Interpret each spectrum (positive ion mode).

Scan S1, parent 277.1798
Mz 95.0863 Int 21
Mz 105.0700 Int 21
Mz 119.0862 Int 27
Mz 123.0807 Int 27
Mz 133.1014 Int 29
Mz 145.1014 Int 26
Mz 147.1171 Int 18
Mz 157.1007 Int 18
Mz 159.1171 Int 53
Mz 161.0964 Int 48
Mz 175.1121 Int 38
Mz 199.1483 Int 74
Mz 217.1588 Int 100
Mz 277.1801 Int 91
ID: Composition C17H25O3+; not identified further. (p = 1.00). It comes off at 7.3 min.
Peaks:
  277.1801 precursor
  217.1588 C15H21O+ (C2H4O2 lost)
  199.1483 C15H19+ (C2H6O3 lost)
  175.1121 C12H15O+
  161.0964 C11H13O+
  159.1171 C12H15+
  147.1171 C11H15+
  145.1014 C11H13+
  123.0807 C8H11O+
  119.0862 C9H11+
  105.0700 C8H9+
  95.0863 C7H11+

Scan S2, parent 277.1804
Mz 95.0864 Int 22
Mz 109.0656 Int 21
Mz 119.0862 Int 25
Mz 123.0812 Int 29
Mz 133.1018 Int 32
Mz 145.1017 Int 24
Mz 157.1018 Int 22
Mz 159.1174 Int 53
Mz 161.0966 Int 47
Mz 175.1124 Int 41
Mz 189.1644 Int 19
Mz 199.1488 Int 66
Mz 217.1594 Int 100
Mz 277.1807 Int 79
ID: Composition C17H25O3+; not identified further. (p = 1.00). It comes off at 7.3 min.
Peaks:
  277.1807 precursor
  217.1594 C15H21O+ (C2H4O2 lost)
  199.1488 C15H19+ (C2H6O3 lost)
  189.1644 C14H21+ (C3H4O3 lost)
  175.1124 C12H15O+
  161.0966 C11H13O+
  159.1174 C12H15+
  157.1018 C12H13+
  145.1017 C11H13+
  123.0812 C8H11O+
  119.0862 C9H11+
  109.0656 C7H9O+
  95.0864 C7H11+

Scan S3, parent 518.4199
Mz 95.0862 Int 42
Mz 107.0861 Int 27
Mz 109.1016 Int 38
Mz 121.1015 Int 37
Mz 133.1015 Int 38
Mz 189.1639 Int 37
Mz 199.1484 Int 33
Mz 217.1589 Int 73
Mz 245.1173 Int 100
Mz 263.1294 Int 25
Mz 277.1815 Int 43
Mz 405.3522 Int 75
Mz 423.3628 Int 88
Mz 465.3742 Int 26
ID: Likely formula C32H52O4 ([M+NH4]+, ion C32H56NO4+). (p = 0.95). It comes off at 7.3 min.
Peaks:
  465.3742 C32H49O2+ (2 H2O + NH3 lost)
  423.3628 C30H47O+ (C2H9NO3 lost)
  405.3522 C30H45+
  277.1815 C17H25O3+
  263.1294 C15H19O4+
  245.1173 C15H17O3+
  217.1589 C15H21O+
  199.1484 C15H19+
  189.1639 C14H21+
  109.1016 C8H13+
  107.0861 C8H11+
  95.0862 C7H11+

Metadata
Sample origin: Ficus racemosa
Mass spectrometer: Q Exactive
Study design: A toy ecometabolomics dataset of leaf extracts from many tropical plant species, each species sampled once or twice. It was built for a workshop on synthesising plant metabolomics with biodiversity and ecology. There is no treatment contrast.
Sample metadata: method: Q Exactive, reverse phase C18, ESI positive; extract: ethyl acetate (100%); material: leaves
Title: sdiv ecometabolomics toydataset
Tags: ecometabolomics
